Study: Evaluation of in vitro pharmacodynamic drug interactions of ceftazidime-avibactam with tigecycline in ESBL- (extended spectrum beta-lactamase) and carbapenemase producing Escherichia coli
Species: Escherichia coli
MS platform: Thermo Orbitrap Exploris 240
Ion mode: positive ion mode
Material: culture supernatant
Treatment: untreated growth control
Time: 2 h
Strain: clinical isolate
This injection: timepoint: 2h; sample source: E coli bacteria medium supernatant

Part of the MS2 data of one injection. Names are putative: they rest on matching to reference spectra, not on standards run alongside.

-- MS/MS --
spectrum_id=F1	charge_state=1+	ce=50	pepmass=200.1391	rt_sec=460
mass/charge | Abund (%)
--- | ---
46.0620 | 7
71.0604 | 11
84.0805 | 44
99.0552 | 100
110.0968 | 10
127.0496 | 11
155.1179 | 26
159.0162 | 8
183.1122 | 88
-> The ion is C9H18N3O2+. Estimated probability 0.99.
Ranked candidates for C9H17N3O2 [M+H]+: 3-(4-aminobutyl)-6-methylpiperazine-2,5-dione, CC1NC(=O)C(CCCCN)NC1=O, p=0.27 | none of these, p=0.73
Peak formulas, by exact mass: 183.1122 C9H15N2O2+ loss of NH3 | 155.1179 C8H15N2O+ loss of CH3NO | 127.0496 C5H7N2O2+ loss of C4H11N | 110.0968 C7H12N+ loss of C2H6N2O2 | 99.0552 C4H7N2O+ loss of C5H11NO | 84.0805 C5H10N+ loss of C4H8N2O2 | 71.0604 C3H7N2+ loss of C6H11NO2

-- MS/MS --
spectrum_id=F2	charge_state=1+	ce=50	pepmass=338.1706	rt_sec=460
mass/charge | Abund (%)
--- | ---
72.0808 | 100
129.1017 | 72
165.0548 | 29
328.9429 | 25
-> Likely formula C16H23N3O5 ([M+H]+, ion C16H24N3O5+). Estimated probability 0.99.
Ranked candidates for C16H23N3O5 [M+H]+: Gly-Val-Tyr, CC(C)C(NC(=O)CN)C(=O)NC(Cc1ccc(O)cc1)C(=O)O, p=0.13 | Val-Gly-Tyr, CC(C)C(N)C(=O)NCC(=O)NC(Cc1ccc(O)cc1)C(=O)O, p=0.05 | none of these, p=0.82
Peak formulas, by exact mass: 165.0548 C9H9O3+ loss of C7H15N3O2 | 129.1017 C6H13N2O+ | 72.0808 C4H10N+

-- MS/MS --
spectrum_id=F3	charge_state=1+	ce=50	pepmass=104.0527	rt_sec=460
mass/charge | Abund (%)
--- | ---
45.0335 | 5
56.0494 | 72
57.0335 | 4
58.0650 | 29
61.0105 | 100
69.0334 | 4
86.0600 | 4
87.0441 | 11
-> The ion is C4H10NS+. May be an in-source fragment. Estimated probability 1.00.
Peak formulas, by exact mass: 61.0105 C2H5S+ loss of C2H5N | 58.0650 C3H8N+ loss of CH2S | 56.0494 C3H6N+ loss of CH4S

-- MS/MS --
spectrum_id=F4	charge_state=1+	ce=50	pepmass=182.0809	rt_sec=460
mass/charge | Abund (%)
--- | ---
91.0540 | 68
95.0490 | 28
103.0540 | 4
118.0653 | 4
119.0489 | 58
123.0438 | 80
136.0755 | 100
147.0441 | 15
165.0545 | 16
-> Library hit: Tyrosine; C9H11NO3; [M+H]+; NC(Cc1ccc(O)cc1)C(=O)O.
Peak formulas, by exact mass: 165.0545 C9H9O3+ loss of NH3 | 147.0441 C9H7O2+ loss of H2O + NH3 | 136.0755 C8H10NO+ loss of CH2O2 | 123.0438 C7H7O2+ loss of C2H5NO | 119.0489 C8H7O+ loss of CH5NO2 | 118.0653 C8H8N+ loss of CH2O2 + H2O | 103.0540 C8H7+ loss of CH5NO3 | 95.0490 C6H7O+ loss of C3H5NO2 | 91.0540 C7H7+ loss of C2H5NO3

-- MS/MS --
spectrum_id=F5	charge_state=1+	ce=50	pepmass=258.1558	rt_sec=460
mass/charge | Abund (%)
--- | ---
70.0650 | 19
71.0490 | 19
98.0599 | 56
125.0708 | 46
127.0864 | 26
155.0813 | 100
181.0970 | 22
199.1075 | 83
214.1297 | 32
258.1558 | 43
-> Likely formula C10H19N5O3 ([M+H]+, ion C10H20N5O3+). Estimated probability 0.98.
Ranked candidates for C10H19N5O3 [M+H]+: CC(O)C1NC(=O)C(CCCNC(=N)N)NC1=O (in silico), p=0.22 | none of these, p=0.78
Peak formulas, by exact mass: 258.1558 C10H20N5O3+ precursor | 214.1297 C8H16N5O2+ loss of C2H4O | 199.1075 C9H15N2O3+ loss of CH5N3 | 181.0970 C9H13N2O2+ loss of CH7N3O | 155.0813 C7H11N2O2+ loss of C3H9N3O | 127.0864 C6H11N2O+ loss of C4H9N3O2 | 125.0708 C6H9N2O+ loss of C4H11N3O2 | 98.0599 C5H8NO+ loss of C5H12N4O2 | 71.0490 C4H7O+ loss of C6H13N5O2 | 70.0650 C4H8N+ loss of C6H12N4O3

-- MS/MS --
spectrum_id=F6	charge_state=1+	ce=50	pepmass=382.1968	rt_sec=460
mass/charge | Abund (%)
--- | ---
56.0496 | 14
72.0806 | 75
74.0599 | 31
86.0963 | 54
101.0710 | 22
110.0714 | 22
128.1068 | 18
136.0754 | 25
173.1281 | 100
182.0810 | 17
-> Likely formula C18H27N3O6 ([M+H]+, ion C18H28N3O6+). Estimated probability 0.99.
Ranked candidates for C18H27N3O6 [M+H]+: Thr-Val-Tyr, CC(C)C(NC(=O)C(N)C(C)O)C(=O)NC(Cc1ccc(O)cc1)C(=O)O, p=0.50 | Val-Thr-Tyr, CC(C)C(N)C(=O)NC(C(=O)NC(Cc1ccc(O)cc1)C(=O)O)C(C)O, p=0.04 | none of these, p=0.46
Peak formulas, by exact mass: 182.0810 C9H12NO3+ | 173.1281 C8H17N2O2+ | 136.0754 C8H10NO+ | 128.1068 C7H14NO+ | 110.0714 C5H8N3+ | 101.0710 C4H9N2O+ | 86.0963 C5H12N+ | 74.0599 C3H8NO+ | 72.0806 C4H10N+ | 56.0496 C3H6N+

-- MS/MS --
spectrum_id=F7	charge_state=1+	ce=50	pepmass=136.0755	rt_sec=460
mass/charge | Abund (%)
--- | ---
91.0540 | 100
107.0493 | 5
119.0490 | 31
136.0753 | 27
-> The ion is C8H10NO+. May be an in-source fragment. Estimated probability 1.00.
Peak formulas, by exact mass: 136.0753 C8H10NO+ precursor | 119.0490 C8H7O+ loss of NH3 | 107.0493 C7H7O+ loss of CH3N | 91.0540 C7H7+ loss of CH3NO

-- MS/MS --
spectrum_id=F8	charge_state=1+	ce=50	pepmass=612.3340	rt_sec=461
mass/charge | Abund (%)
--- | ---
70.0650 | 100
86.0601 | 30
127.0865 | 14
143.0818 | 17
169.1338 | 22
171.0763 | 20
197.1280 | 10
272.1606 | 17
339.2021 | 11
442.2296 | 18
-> Likely formula C27H45N7O9 ([M+H]+, ion C27H46N7O9+). Estimated probability 0.97.
Peak formulas, by exact mass: 442.2296 C19H32N5O7+ loss of C8H14N2O2 | 339.2021 C16H27N4O4+ | 197.1280 C10H17N2O2+ | 171.0763 C7H11N2O3+ | 169.1338 C9H17N2O+ | 143.0818 C6H11N2O2+ | 127.0865 C6H11N2O+ | 86.0601 C4H8NO+ | 70.0650 C4H8N+
